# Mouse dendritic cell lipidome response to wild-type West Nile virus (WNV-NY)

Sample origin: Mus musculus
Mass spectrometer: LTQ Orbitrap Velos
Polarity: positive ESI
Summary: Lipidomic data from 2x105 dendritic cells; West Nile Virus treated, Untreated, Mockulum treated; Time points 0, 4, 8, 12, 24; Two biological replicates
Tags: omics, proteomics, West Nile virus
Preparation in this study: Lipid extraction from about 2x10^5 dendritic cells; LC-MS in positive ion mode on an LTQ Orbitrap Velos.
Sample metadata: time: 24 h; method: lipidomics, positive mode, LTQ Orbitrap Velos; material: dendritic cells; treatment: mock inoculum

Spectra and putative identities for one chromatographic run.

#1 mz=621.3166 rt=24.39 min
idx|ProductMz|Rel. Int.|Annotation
1|621.316|100|C33H51O7P2+ (precursor)
2|509.190|35|C25H35O7P2+ loss of C8H16
3|433.158|22|C19H31O7P2+ loss of C14H20
4|271.208|19|C19H27O+
5|279.117|18|C15H20O3P+
6|453.127|14|C21H27O7P2+ loss of C12H24
7|335.180|13|C19H28O3P+
8|223.054|11|C11H12O3P+
9|215.145|10|C15H19O+
10|565.253|5|C29H43O7P2+ loss of C4H8
11|213.166|3|C16H21+
12|159.082|3|C11H11O+
13|243.177|3|C17H23O+
14|377.095|3|C15H23O7P2+
15|193.043|3|
16|147.118|2|C11H15+
17|397.063|2|C17H19O7P2+
18|241.197|2|C18H25+
19|297.128|2|C15H22O4P+
20|245.000|2|C5H11O7P2+
21|231.080|1|C10H16O4P+
22|189.166|1|
23|295.112|1|
24|321.031|1|
25|121.102|1|
Result: C33H51O7P2+; most likely C33H50O7P2 as [M+H]+. No structure assigned. Class: Benzene and substituted derivatives. Estimated probability 0.96.
Possible structures for C33H50O7P2 [M+H]+ (probability): 0.30 CC(C)(C)c1ccc(OP2OCC3(CO2)COP(=O)(Oc2ccc(C(C)(C)C)cc2C(C)(C)C)OC3)c(C(C)(C)C)c1; 0.04 CC(C)(C)c1ccc(OP2(=O)OCC3(CO2)COP(=O)(c2ccc(C(C)(C)C)cc2C(C)(C)C)OC3)c(C(C)(C)C)c1 (in silico); 0.66 something else

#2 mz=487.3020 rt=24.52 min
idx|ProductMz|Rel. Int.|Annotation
1|375.175|100|C21H28O4P+ loss of C8H16
2|431.239|18|C25H36O4P+ loss of C4H8
3|319.112|17|C17H20O4P+ loss of C12H24
4|280.997|4|
Result: C29H44O4P+; most likely C29H43O4P as [M+H]+. No structure assigned. Class: Organic phosphoric acids and derivatives. Estimated probability 0.92.
Possible structures for C29H43O4P [M+H]+ (probability): 0.53 CC(C)(C)c1cc2c(c(C(C)(C)C)c1)OP(=O)(O)Oc1c(cc(C(C)(C)C)cc1C(C)(C)C)C2; 0.04 CC(C)(C)c1ccc2c(C(C)(C)C)c1Cc1c(C(C)(C)C)ccc(c1C(C)(C)C)OP(=O)(O)O2; 0.04 COP1(=O)Oc2c(cc(C(C)(C)C)cc2C(C)(C)C)-c2cc(C(C)(C)C)cc(C(C)(C)C)c2O1; 0.04 CC(C)(C)c1cc2c(c(C(C)(C)C)c1)Cc1c(cc(C(C)(C)C)cc1C(C)(C)C)OP(=O)(O)O2; 0.35 something else

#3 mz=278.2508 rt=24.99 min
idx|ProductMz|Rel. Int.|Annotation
1|278.250|100|C18H32NO+ (precursor)
2|261.224|84|C18H29O+ loss of NH3
3|243.213|35|C18H27+ loss of H2O + NH3
4|95.086|16|C7H11+ loss of C11H21NO
5|163.150|14|C12H19+ loss of C6H13NO
6|109.102|13|C8H13+ loss of C10H19NO
7|123.118|13|C9H15+ loss of C9H17NO
8|149.134|11|C11H17+ loss of C7H15NO
9|137.134|11|C10H17+ loss of C8H15NO
10|177.165|9|C13H21+ loss of C5H11NO
11|135.118|8|C10H15+ loss of C8H17NO
12|121.102|8|C9H13+ loss of C9H19NO
13|151.150|7|C11H19+ loss of C7H13NO
14|233.229|6|C17H29+ loss of CH3NO
15|173.134|6|
16|187.150|5|
17|161.134|5|C12H17+ loss of C6H15NO
18|147.118|5|C11H15+ loss of C7H17NO
19|107.087|5|C8H11+ loss of C10H21NO
20|128.108|4|C7H14NO+ loss of C11H18
21|159.118|4|
22|142.124|4|C8H16NO+ loss of C10H16
23|219.213|4|C16H27+ loss of C2H5NO
24|145.102|3|C11H13+ loss of C7H19NO
25|114.092|3|
26|163.113|3|
27|177.129|3|
28|191.145|3|
29|131.087|3|
30|170.156|3|
31|156.140|3|
32|196.171|3|
33|133.102|3|
Result: The ion is C18H32NO+. Estimated probability 0.98.

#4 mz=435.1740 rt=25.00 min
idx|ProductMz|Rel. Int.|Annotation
1|229.005|100|C5H11O6P2+
2|183.043|66|
3|165.033|25|C5H10O4P+
4|379.110|11|C15H25O7P2+ loss of C4H8
5|117.011|10|
6|435.173|9|C19H33O7P2+ (precursor)
7|147.022|4|C5H8O3P+
8|417.162|3|
Result: C19H33O7P2+; most likely C19H32O7P2 as [M+H]+. No structure assigned. Class: Benzene and substituted derivatives. Estimated probability 0.94.
Possible structures for C19H32O7P2 [M+H]+ (probability): 0.20 CC(C)(C)c1ccc(OP2OCC(CO)(COP(O)O)CO2)c(C(C)(C)C)c1 (in silico); 0.80 something else

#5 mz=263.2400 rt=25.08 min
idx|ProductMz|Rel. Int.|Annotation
1|263.239|100|C18H31O+ (precursor)
2|245.229|18|C18H29+ loss of H2O
3|109.102|11|C8H13+ loss of C10H18O
4|95.087|11|C7H11+ loss of C11H20O
5|123.118|8|C9H15+ loss of C9H16O
6|137.134|4|C10H17+ loss of C8H14O
7|151.149|3|C11H19+ loss of C7H12O
8|121.102|3|C9H13+ loss of C9H18O
9|165.165|3|C12H21+ loss of C6H10O
10|149.134|3|C11H17+ loss of C7H14O
11|163.150|3|C12H19+ loss of C6H12O
12|147.118|3|C11H15+ loss of C7H16O
13|135.118|3|C10H15+ loss of C8H16O
14|161.134|3|C12H17+ loss of C6H14O
15|133.102|3|C10H13+ loss of C8H18O
16|175.150|3|C13H19+ loss of C5H12O
17|189.166|2|C14H21+ loss of C4H10O
18|107.087|2|C8H11+ loss of C10H20O
19|113.097|2|C7H13O+ loss of C11H18
20|99.081|1|C6H11O+ loss of C12H20
21|93.071|1|C7H9+ loss of C11H22O
22|97.102|1|C7H13+ loss of C11H18O
23|119.087|1|C9H11+ loss of C9H20O
24|179.181|1|C13H23+ loss of C5H8O
25|177.165|1|C13H21+ loss of C5H10O
26|111.081|1|C7H11O+ loss of C11H20
27|127.113|1|C8H15O+ loss of C10H16
28|105.071|1|C8H9+ loss of C10H22O
29|207.176|1|C14H23O+ loss of C4H8
30|183.082|1|
31|151.113|1|C10H15O+ loss of C8H16
32|181.161|1|C12H21O+ loss of C6H10
33|221.192|1|
34|205.197|1|
35|193.160|1|
36|203.182|1|
Result: The ion is C18H31O+. Class: Fatty Acyls. Estimated probability 1.00.

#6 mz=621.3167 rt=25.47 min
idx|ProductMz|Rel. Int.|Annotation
1|621.316|100|C33H51O7P2+ (precursor)
2|509.190|33|C25H35O7P2+ loss of C8H16
3|433.158|24|C19H31O7P2+ loss of C14H20
4|271.208|17|C19H27O+
5|279.117|17|C15H20O3P+
6|453.127|13|C21H27O7P2+ loss of C12H24
7|335.180|12|C19H28O3P+
8|223.054|11|C11H12O3P+
9|215.145|9|C15H19O+
10|565.252|5|C29H43O7P2+ loss of C4H8
11|377.095|3|C15H23O7P2+
12|213.166|3|C16H21+
13|147.118|3|C11H15+
14|159.082|3|C11H11O+
15|243.177|3|C17H23O+
16|193.043|2|
17|397.064|2|C17H19O7P2+
18|321.031|1|C11H15O7P2+
19|297.128|1|C15H22O4P+
20|241.197|1|C18H25+
21|295.112|1|C15H20O4P+
22|244.999|1|C5H11O7P2+
23|241.065|1|
24|189.165|1|
25|231.080|1|
Result: C33H51O7P2+; most likely C33H50O7P2 as [M+H]+. No structure assigned. Class: Benzene and substituted derivatives. Estimated probability 0.96.
Possible structures for C33H50O7P2 [M+H]+ (probability): 0.30 CC(C)(C)c1ccc(OP2OCC3(CO2)COP(=O)(Oc2ccc(C(C)(C)C)cc2C(C)(C)C)OC3)c(C(C)(C)C)c1; 0.04 CC(C)(C)c1ccc(OP2(=O)OCC3(CO2)COP(=O)(c2ccc(C(C)(C)C)cc2C(C)(C)C)OC3)c(C(C)(C)C)c1 (in silico); 0.66 something else

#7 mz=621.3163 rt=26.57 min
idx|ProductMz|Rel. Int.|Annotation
1|621.316|100|C33H51O7P2+ (precursor)
2|509.190|28|C25H35O7P2+ loss of C8H16
3|433.158|23|C19H31O7P2+ loss of C14H20
4|279.117|15|C15H20O3P+
5|271.208|15|C19H27O+
6|453.127|11|C21H27O7P2+ loss of C12H24
7|335.180|11|C19H28O3P+
8|223.054|9|C11H12O3P+
9|215.145|8|C15H19O+
10|565.253|5|C29H43O7P2+ loss of C4H8
11|377.093|3|
12|213.166|3|C16H21+
13|147.118|3|C11H15+
14|159.082|3|C11H11O+
15|243.177|2|C17H23O+
16|193.043|2|
17|245.000|2|C5H11O7P2+
18|295.112|2|C15H20O4P+
19|241.198|1|
20|297.128|1|C15H22O4P+
21|189.165|1|C14H21+
22|321.031|1|
23|397.064|1|
24|241.064|1|
25|231.080|1|
Result: C33H51O7P2+; most likely C33H50O7P2 as [M+H]+. No structure assigned. Class: Benzene and substituted derivatives. Estimated probability 0.96.
Possible structures for C33H50O7P2 [M+H]+ (probability): 0.30 CC(C)(C)c1ccc(OP2OCC3(CO2)COP(=O)(Oc2ccc(C(C)(C)C)cc2C(C)(C)C)OC3)c(C(C)(C)C)c1; 0.04 CC(C)(C)c1ccc(OP2(=O)OCC3(CO2)COP(=O)(c2ccc(C(C)(C)C)cc2C(C)(C)C)OC3)c(C(C)(C)C)c1 (in silico); 0.66 something else

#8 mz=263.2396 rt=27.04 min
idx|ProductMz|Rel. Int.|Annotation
1|263.239|100|C18H31O+ (precursor)
2|245.229|17|C18H29+ loss of H2O
3|95.086|11|C7H11+ loss of C11H20O
4|109.102|11|C8H13+ loss of C10H18O
5|123.118|7|C9H15+ loss of C9H16O
6|137.134|4|C10H17+ loss of C8H14O
7|135.118|3|C10H15+ loss of C8H16O
8|165.165|3|C12H21+ loss of C6H10O
9|149.134|3|C11H17+ loss of C7H14O
10|121.102|3|C9H13+ loss of C9H18O
11|163.150|3|C12H19+ loss of C6H12O
12|161.134|3|C12H17+ loss of C6H14O
13|151.149|3|C11H19+ loss of C7H12O
14|133.102|3|C10H13+ loss of C8H18O
15|175.150|3|C13H19+ loss of C5H12O
16|147.118|2|C11H15+ loss of C7H16O
17|107.087|2|C8H11+ loss of C10H20O
18|189.165|2|C14H21+ loss of C4H10O
19|93.071|1|C7H9+ loss of C11H22O
20|119.087|1|C9H11+ loss of C9H20O
21|97.102|1|C7H13+ loss of C11H18O
22|99.081|1|C6H11O+ loss of C12H20
23|179.181|1|C13H23+ loss of C5H8O
24|113.097|1|C7H13O+ loss of C11H18
25|177.165|1|C13H21+ loss of C5H10O
26|105.071|1|C8H9+ loss of C10H22O
27|127.113|1|C8H15O+ loss of C10H16
28|111.081|1|C7H11O+ loss of C11H20
29|97.066|1|C6H9O+ loss of C12H22
30|207.176|1|C14H23O+ loss of C4H8
31|181.160|1|C12H21O+ loss of C6H10
32|141.129|1|C9H17O+ loss of C9H14
33|151.113|1|
34|203.181|1|
35|165.129|1|
36|221.192|1|
Result: The ion is C18H31O+. Class: Fatty Acyls. Estimated probability 1.00.

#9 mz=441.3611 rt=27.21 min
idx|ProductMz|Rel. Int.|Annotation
1|315.256|100|C18H35O4+ loss of C8H14O
2|369.304|50|C22H41O4+ loss of C4H8O
3|297.245|43|C18H33O3+ loss of C8H16O2
4|351.293|30|C22H39O3+ loss of C4H10O2
5|279.234|16|C18H31O2+ loss of C8H18O3
6|251.239|16|C17H31O+ loss of C9H18O4
7|111.045|10|C6H7O2+
8|233.229|9|C17H29+
9|109.102|7|C8H13+
10|95.087|7|C7H11+
11|101.061|6|C5H9O2+
12|441.367|6|C26H49O5+ (precursor)
13|129.056|5|C6H9O3+
14|123.118|4|C9H15+
15|333.281|4|
16|135.118|4|C10H15+
17|97.102|4|
18|261.223|4|
19|121.102|4|
20|277.219|4|
21|423.354|3|
22|153.129|3|
23|139.113|3|
24|149.134|3|
25|137.134|3|
Result: Best formula C26H48O5 as [M+H]+; not identified further.

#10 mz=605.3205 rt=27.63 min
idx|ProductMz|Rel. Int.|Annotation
1|279.117|100|C15H20O3P+
2|271.208|78|C19H27O+
3|605.321|77|C33H51O6P2+ (precursor)
4|335.180|72|C19H28O3P+
5|215.145|32|C15H19O+
6|337.195|21|
7|223.054|19|C11H12O3P+
8|159.082|14|C11H11O+
9|297.128|13|
10|243.176|12|C17H23O+
11|213.166|10|C16H21+
12|193.043|9|
13|361.099|8|
14|343.088|7|
15|493.194|7|
16|241.064|6|
17|121.102|6|
18|269.133|5|
19|281.132|5|
20|399.151|5|
21|549.259|5|
22|417.160|4|
23|215.086|4|
24|225.070|3|
25|231.177|3|
Result: Tentative: Bis (2,4-di-tert-butylphenyl) pentaerythritol diphosphite (C33H50O6P2, [M+H]+), CC(C)(C)c1cc(C(C)(C)C)ccc1OP1OCC2(COP(Oc3ccc(C(C)(C)C)cc3C(C)(C)C)OC2)CO1, or a close isomer.

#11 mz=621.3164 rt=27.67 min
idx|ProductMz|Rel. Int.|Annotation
1|621.316|100|C33H51O7P2+ (precursor)
2|509.190|29|C25H35O7P2+ loss of C8H16
3|433.158|23|C19H31O7P2+ loss of C14H20
4|279.117|17|C15H20O3P+
5|271.208|16|C19H27O+
6|453.127|12|C21H27O7P2+ loss of C12H24
7|335.180|11|C19H28O3P+
8|223.054|10|C11H12O3P+
9|215.145|9|C15H19O+
10|565.254|4|C29H43O7P2+ loss of C4H8
11|377.095|3|C15H23O7P2+
12|147.118|3|C11H15+
13|213.166|3|C16H21+
14|243.177|3|C17H23O+
15|159.082|3|C11H11O+
16|193.043|2|
17|245.000|2|C5H11O7P2+
18|295.112|2|C15H20O4P+
19|241.198|1|C18H25+
20|397.064|1|C17H19O7P2+
21|297.128|1|C15H22O4P+
22|321.032|1|C11H15O7P2+
23|189.165|1|
24|241.064|1|
25|121.102|1|
26|231.081|1|
27|197.134|1|
Result: C33H51O7P2+; most likely C33H50O7P2 as [M+H]+. No structure assigned. Class: Benzene and substituted derivatives. Estimated probability 0.96.
Possible structures for C33H50O7P2 [M+H]+ (probability): 0.30 CC(C)(C)c1ccc(OP2OCC3(CO2)COP(=O)(Oc2ccc(C(C)(C)C)cc2C(C)(C)C)OC3)c(C(C)(C)C)c1; 0.04 CC(C)(C)c1ccc(OP2(=O)OCC3(CO2)COP(=O)(c2ccc(C(C)(C)C)cc2C(C)(C)C)OC3)c(C(C)(C)C)c1 (in silico); 0.66 something else

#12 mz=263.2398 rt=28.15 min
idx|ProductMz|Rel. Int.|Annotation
1|263.240|100|C18H31O+ (precursor)
2|245.229|18|C18H29+ loss of H2O
3|95.087|11|C7H11+ loss of C11H20O
4|109.102|10|C8H13+ loss of C10H18O
5|123.118|7|C9H15+ loss of C9H16O
6|137.134|4|C10H17+ loss of C8H14O
7|165.165|3|C12H21+ loss of C6H10O
8|121.102|3|C9H13+ loss of C9H18O
9|149.134|3|C11H17+ loss of C7H14O
10|151.150|3|C11H19+ loss of C7H12O
11|163.150|3|C12H19+ loss of C6H12O
12|135.118|3|C10H15+ loss of C8H16O
13|147.118|3|C11H15+ loss of C7H16O
14|133.102|3|C10H13+ loss of C8H18O
15|161.134|2|C12H17+ loss of C6H14O
16|175.150|2|C13H19+ loss of C5H12O
17|107.087|2|C8H11+ loss of C10H20O
18|189.166|2|C14H21+ loss of C4H10O
19|93.071|1|C7H9+ loss of C11H22O
20|99.081|1|C6H11O+ loss of C12H20
21|113.097|1|C7H13O+ loss of C11H18
22|119.087|1|C9H11+ loss of C9H20O
23|97.102|1|C7H13+ loss of C11H18O
24|179.181|1|C13H23+ loss of C5H8O
25|127.113|1|C8H15O+ loss of C10H16
26|177.166|1|C13H21+ loss of C5H10O
27|105.071|1|C8H9+ loss of C10H22O
28|207.177|1|C14H23O+ loss of C4H8
29|111.082|1|C7H11O+ loss of C11H20
30|137.097|1|C9H13O+ loss of C9H18
31|193.161|1|C13H21O+ loss of C5H10
32|97.066|1|
33|205.197|1|
34|141.128|1|
35|151.113|1|
36|217.197|1|
Result: The ion is C18H31O+. Estimated probability 1.00.

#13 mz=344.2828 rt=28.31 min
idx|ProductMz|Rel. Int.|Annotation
1|106.087|100|C4H12NO2+
2|283.265|61|C18H35O2+ loss of CH3NO2
3|213.190|24|
4|281.850|23|
5|99.025|22|
6|332.235|22|
7|315.132|20|
8|164.198|20|
9|228.093|18|
Result: The ion is C19H38NO4+. Estimated probability 0.97.

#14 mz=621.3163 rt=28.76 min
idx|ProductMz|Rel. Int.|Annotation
1|621.316|100|C33H51O7P2+ (precursor)
2|509.190|29|C25H35O7P2+ loss of C8H16
3|433.158|22|C19H31O7P2+ loss of C14H20
4|279.117|16|C15H20O3P+
5|271.208|16|C19H27O+
6|453.127|12|C21H27O7P2+ loss of C12H24
7|335.180|11|C19H28O3P+
8|223.054|10|C11H12O3P+
9|215.145|9|C15H19O+
10|565.253|5|C29H43O7P2+ loss of C4H8
11|159.082|3|C11H11O+
12|377.094|3|C15H23O7P2+
13|147.118|3|C11H15+
14|213.165|3|C16H21+
15|243.176|2|C17H23O+
16|193.043|2|
17|244.999|2|C5H11O7P2+
18|297.128|1|C15H22O4P+
19|397.063|1|C17H19O7P2+
20|241.197|1|C18H25+
21|295.112|1|C15H20O4P+
22|321.032|1|C11H15O7P2+
23|189.166|1|
24|241.064|1|
25|197.134|1|
26|231.080|1|
Result: C33H51O7P2+; most likely C33H50O7P2 as [M+H]+. No structure assigned. Class: Benzene and substituted derivatives. Estimated probability 0.96.
Possible structures for C33H50O7P2 [M+H]+ (probability): 0.30 CC(C)(C)c1ccc(OP2OCC3(CO2)COP(=O)(Oc2ccc(C(C)(C)C)cc2C(C)(C)C)OC3)c(C(C)(C)C)c1; 0.04 CC(C)(C)c1ccc(OP2(=O)OCC3(CO2)COP(=O)(c2ccc(C(C)(C)C)cc2C(C)(C)C)OC3)c(C(C)(C)C)c1 (in silico); 0.66 something else

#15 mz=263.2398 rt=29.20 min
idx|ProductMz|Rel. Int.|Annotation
1|263.239|100|C18H31O+ (precursor)
2|245.229|17|C18H29+ loss of H2O
3|109.102|11|C8H13+ loss of C10H18O
4|95.087|10|C7H11+ loss of C11H20O
5|123.118|7|C9H15+ loss of C9H16O
6|137.134|4|C10H17+ loss of C8H14O
7|121.102|4|C9H13+ loss of C9H18O
8|149.134|3|C11H17+ loss of C7H14O
9|135.118|3|C10H15+ loss of C8H16O
10|163.150|3|C12H19+ loss of C6H12O
11|161.134|3|C12H17+ loss of C6H14O
12|147.118|3|C11H15+ loss of C7H16O
13|165.165|3|C12H21+ loss of C6H10O
14|133.102|3|C10H13+ loss of C8H18O
15|151.149|2|C11H19+ loss of C7H12O
16|175.150|2|C13H19+ loss of C5H12O
17|107.087|2|C8H11+ loss of C10H20O
18|119.087|1|C9H11+ loss of C9H20O
19|189.166|1|C14H21+ loss of C4H10O
20|93.071|1|C7H9+ loss of C11H22O
21|113.097|1|C7H13O+ loss of C11H18
22|99.081|1|C6H11O+ loss of C12H20
23|97.102|1|C7H13+ loss of C11H18O
24|127.113|1|C8H15O+ loss of C10H16
25|179.181|1|C13H23+ loss of C5H8O
26|137.097|1|C9H13O+ loss of C9H18
27|177.165|1|C13H21+ loss of C5H10O
28|141.129|1|C9H17O+ loss of C9H14
29|105.071|1|C8H9+ loss of C10H22O
30|151.113|1|C10H15O+ loss of C8H16
31|111.081|1|C7H11O+ loss of C11H20
32|207.176|1|C14H23O+ loss of C4H8
33|181.160|1|
34|97.066|1|
35|221.192|1|
36|203.182|1|
Result: The ion is C18H31O+. Class: Fatty Acyls. Estimated probability 1.00.

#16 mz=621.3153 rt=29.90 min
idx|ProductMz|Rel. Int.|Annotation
1|621.315|100|C33H51O7P2+ (precursor)
2|433.158|22|C19H31O7P2+ loss of C14H20
3|509.189|22|C25H35O7P2+ loss of C8H16
4|279.117|11|C15H20O3P+
5|271.208|11|C19H27O+
6|453.127|8|C21H27O7P2+ loss of C12H24
7|335.180|8|C19H28O3P+
8|223.054|7|C11H12O3P+
9|215.145|7|C15H19O+
10|565.254|4|C29H43O7P2+ loss of C4H8
11|377.094|3|C15H23O7P2+
12|353.190|2|C19H30O4P+
13|147.118|2|C11H15+
14|159.082|2|C11H11O+
15|213.166|2|C16H21+
16|193.043|2|
17|243.176|2|C17H23O+
18|244.999|1|C5H11O7P2+
19|297.128|1|C15H22O4P+
20|189.165|1|C14H21+
21|295.112|1|C15H20O4P+
22|241.065|1|C11H14O4P+
23|321.031|1|
24|256.263|1|
25|241.198|1|C18H25+
26|239.049|1|C11H12O4P+
27|397.065|1|
Result: C33H51O7P2+; most likely C33H50O7P2 as [M+H]+. No structure assigned. Estimated probability 0.96.
Possible structures for C33H50O7P2 [M+H]+ (probability): 0.30 CC(C)(C)c1ccc(OP2OCC3(CO2)COP(=O)(Oc2ccc(C(C)(C)C)cc2C(C)(C)C)OC3)c(C(C)(C)C)c1; 0.04 CC(C)(C)c1ccc(OP2(=O)OCC3(CO2)COP(=O)(c2ccc(C(C)(C)C)cc2C(C)(C)C)OC3)c(C(C)(C)C)c1 (in silico); 0.66 something else

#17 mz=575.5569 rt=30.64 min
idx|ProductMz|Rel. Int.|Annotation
1|294.282|100|C19H36NO+
2|575.557|71|C37H71N2O2+ (precursor)
3|558.530|64|C37H68NO2+ loss of NH3
4|282.282|60|C18H36NO+
5|311.309|43|C19H39N2O+
6|265.255|19|C18H33O+
7|277.255|14|C19H33O+
8|259.244|7|C19H31+
9|247.244|7|C18H31+
10|97.102|5|C7H13+
11|95.087|5|C7H11+
12|109.102|5|C8H13+
13|135.118|4|C10H15+
14|111.118|4|
15|121.102|4|
16|529.504|3|
17|123.118|3|
Result: The ion is C37H71N2O2+. Estimated probability 0.97.

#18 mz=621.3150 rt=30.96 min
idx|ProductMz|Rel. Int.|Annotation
1|621.316|100|C33H51O7P2+ (precursor)
2|433.158|20|C19H31O7P2+ loss of C14H20
3|509.190|13|C25H35O7P2+ loss of C8H16
4|279.117|7|C15H20O3P+
5|271.208|6|C19H27O+
6|453.127|5|C21H27O7P2+ loss of C12H24
7|223.054|5|C11H12O3P+
8|335.180|4|C19H28O3P+
9|353.191|4|C19H30O4P+
10|215.145|4|C15H19O+
11|565.254|3|C29H43O7P2+ loss of C4H8
12|147.118|3|C11H15+
13|377.095|2|C15H23O7P2+
14|244.999|2|C5H11O7P2+
15|295.112|1|C15H20O4P+
16|159.082|1|C11H11O+
17|189.166|1|C14H21+
18|297.127|1|C15H22O4P+
19|213.165|1|C16H21+
20|193.043|1|
21|243.177|1|
22|241.064|1|
23|321.032|1|
Result: C33H51O7P2+; most likely C33H50O7P2 as [M+H]+. No structure assigned. Estimated probability 0.95.
Possible structures for C33H50O7P2 [M+H]+ (probability): 0.30 CC(C)(C)c1ccc(OP2OCC3(CO2)COP(=O)(Oc2ccc(C(C)(C)C)cc2C(C)(C)C)OC3)c(C(C)(C)C)c1; 0.04 CC(C)(C)c1ccc(OP2(=O)OCC3(CO2)COP(=O)(c2ccc(C(C)(C)C)cc2C(C)(C)C)OC3)c(C(C)(C)C)c1 (in silico); 0.66 something else
